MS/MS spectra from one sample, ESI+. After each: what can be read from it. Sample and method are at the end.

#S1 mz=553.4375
main peaks (> 20 %): 188.0711 [C11H10NO2+] / 159.0921 [C10H11N2+] / 205.0978 [C11H13N2O2+]
other peaks (≤ 20 %): 146.0602 [C9H8NO+] / 189.0744 / 132.0808 [C9H10N+] / 160.0953 / 130.0653 / 144.0806
ID: Composition C35H57N2O3+; not identified further. Likely class: Carboxylic acids and derivatives. (p = 1.00). Observed at 10.0 min.

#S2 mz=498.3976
main peaks (> 20 %): 150.0587 [C5H12NO2S+] / 133.0321 [C5H9O2S+] / 104.0531 [C4H10NS+] / 450.3965 [C28H52NO3+ (loss of CH4S)]
other peaks (≤ 20 %): 451.3982 / 120.0811 [C8H10N+] / 151.0618 / 137.0586 / 166.0867 [C9H12NO2+] / 123.0411 / 102.0558 [C4H8NO2+] / 152.0548 / 209.0810 / 181.0836 / 134.0334 / 404.3868 / 349.3508 / 121.0638
ID: Likely formula C29H55NO3S ([M+H]+, ion C29H56NO3S+). Likely class: Carboxylic acids and derivatives. (p = 0.98). Observed at 10.1 min.

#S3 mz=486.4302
main peaks (> 20 %): 121.0649 [C8H9O+] / 486.4301 [precursor] / 138.0914 [C8H12NO+]
other peaks (≤ 20 %): 122.0678
ID: Composition C32H56NO2+; not identified further. (p = 1.00). Observed at 10.2 min.

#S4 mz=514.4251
main peaks (> 20 %): 120.0807 [C8H10N+] / 166.0866 [C9H12NO2+]
other peaks (≤ 20 %): 121.0836 / 167.0888 / 103.0541 [C8H7+] / 149.0596 [C9H9O2+]
ID: Composition C33H56NO3+; not identified further. Likely class: Carboxylic acids and derivatives. (p = 1.00). Observed at 10.3 min.

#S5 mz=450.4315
main peaks (> 20 %): 102.0919 [C5H12NO+] / 84.0811 [C5H10N+] / 450.4316 [precursor] / 85.0654 [C5H9O+]
other peaks (≤ 20 %): 104.0689 / 83.0857 [C6H11+] / 349.3490 / 123.0412 / 103.0955 / 95.0860 [C7H11+] / 97.1033 / 123.1196 / 135.1194 / 179.1039 / 235.1342 / 279.1594 / 393.1894 / 151.1517 / 87.0432 [C4H7O2+] / 251.1284 / 420.3844 [C27H50NO2+ (loss of C2H6)] / 81.0704 [C6H9+]
ID: Composition C29H56NO2+; not identified further. (p = 0.96). Observed at 10.4 min.

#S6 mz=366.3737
main peaks (> 20 %): 135.1169 [C10H15+] / 97.1012 [C7H13+] / 83.0859 [C6H11+] / 366.3736 [precursor] / 149.1325 [C11H17+] / 114.0917 [C6H12NO+] / 121.1009 [C9H13+] / 95.0856 [C7H11+] / 97.0651 [C6H9O+] / 109.1014 [C8H13+] / 107.0856 [C8H11+] / 100.0760 [C5H10NO+] / 111.0806 [C7H11O+] / 111.1168 [C8H15+] / 349.3477 [C24H45O+ (loss of NH3)] / 139.1122 [C9H15O+] / 125.0963 [C8H13O+] / 93.0699 [C7H9+] / 331.3363 [C24H43+ (loss of H2O + NH3)] / 81.0699 [C6H9+] / 128.1073 [C7H14NO+] / 163.1482 [C12H19+]
ID: Composition C24H48NO+; not identified further. Likely class: Fatty Acyls. (p = 1.00). Observed at 10.5 min.

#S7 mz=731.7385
main peaks (> 20 %): 366.3735 [C24H48NO+] / 349.3473 [C24H45O+] / 367.3771
other peaks (≤ 20 %): 331.3363 [C24H43+] / 350.3498 / 97.1014 [C7H13+] / 111.1172 [C8H15+] / 114.0912 [C6H12NO+] / 135.1170 [C10H15+] / 149.1328 [C11H17+] / 128.1069 [C7H14NO+] / 332.3386 / 212.2011 / 268.2646 / 109.1011 / 226.2174 / 163.1484 / 184.1702 / 123.1172 / 156.1381 / 83.0861 / 170.1545
ID: Composition C48H95N2O2+; not identified further. (p = 0.93). Observed at 10.5 min.

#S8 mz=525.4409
main peaks (> 20 %): 160.0757 [C10H10NO+] / 159.0915 [C10H11N2+] / 177.1023 [C10H13N2O+]
other peaks (≤ 20 %): 507.4291 / 132.0806 [C9H10N+] / 130.0653 [C9H8N+] / 525.4426 [precursor] / 161.0797 / 178.1059 / 132.0445 [C8H6NO+] / 508.4359 / 123.0418 / 349.3469 [C24H45O+] / 148.0762 [C9H10NO+]
ID: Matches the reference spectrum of FA 24:1 amide of serotonin: C34H56N2O2, ion [M+H]+. Observed at 10.6 min.

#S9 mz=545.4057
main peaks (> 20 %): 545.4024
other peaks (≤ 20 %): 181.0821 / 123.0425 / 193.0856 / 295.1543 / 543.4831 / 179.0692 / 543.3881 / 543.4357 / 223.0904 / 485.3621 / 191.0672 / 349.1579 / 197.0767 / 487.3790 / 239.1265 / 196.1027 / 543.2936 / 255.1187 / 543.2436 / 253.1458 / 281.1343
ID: Unassigned. Observed at 10.6 min.

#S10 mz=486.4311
main peaks (> 20 %): 121.0648 [C8H9O+] / 486.4307 [precursor] / 138.0911 [C8H12NO+]
other peaks (≤ 20 %): 122.0676
ID: Composition C32H56NO2+; not identified further. Likely class: Phenols. (p = 1.00). Observed at 10.8 min.

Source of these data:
MS platform: maXis
Preparation in this study: Fatty acids chemically coupled to amines; crude mixtures analysed by LC-MS/MS on a Bruker maXis Q-ToF in positive mode, Kinetex polar C18 column, water/acetonitrile with 0.1% formic acid gradient.
Material: synthetic N-acyl amide mixture from C24:1 fatty acid
Method: LC-MS/MS positive mode, maXis Q-ToF
Run type: standard
Project: Synthetic mixtures of acyl amides
Repository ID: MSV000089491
